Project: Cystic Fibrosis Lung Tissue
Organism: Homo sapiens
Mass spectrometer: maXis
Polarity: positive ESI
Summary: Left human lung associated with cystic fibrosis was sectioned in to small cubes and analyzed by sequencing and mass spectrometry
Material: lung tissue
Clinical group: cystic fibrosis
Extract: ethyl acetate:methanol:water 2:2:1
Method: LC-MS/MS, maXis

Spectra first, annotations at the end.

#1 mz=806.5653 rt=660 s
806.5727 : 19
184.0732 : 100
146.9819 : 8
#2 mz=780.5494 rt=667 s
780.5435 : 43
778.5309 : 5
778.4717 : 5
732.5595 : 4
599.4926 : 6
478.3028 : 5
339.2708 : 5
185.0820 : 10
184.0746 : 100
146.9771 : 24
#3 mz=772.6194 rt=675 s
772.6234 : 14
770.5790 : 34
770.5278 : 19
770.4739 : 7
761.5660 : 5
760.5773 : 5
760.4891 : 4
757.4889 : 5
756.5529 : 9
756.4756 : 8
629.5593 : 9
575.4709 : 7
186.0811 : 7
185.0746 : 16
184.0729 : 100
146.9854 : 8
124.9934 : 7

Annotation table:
1 (806.5653): Likely formula C46H80NO8P ([M+H]+, ion C46H81NO8P+). Likely class: Glycerophospholipids. Confidence 0.93.
2 (780.5494): [M+H]+ of PC 36:5, C44H78NO8P. Confidence 0.95.
3 (772.6194): [M+H]+ of PC O-36:2, C44H86NO7P. Confidence 1.00.
Assigned peaks: m/z 772.6234 precursor; m/z 629.5593 C38H78O4P+
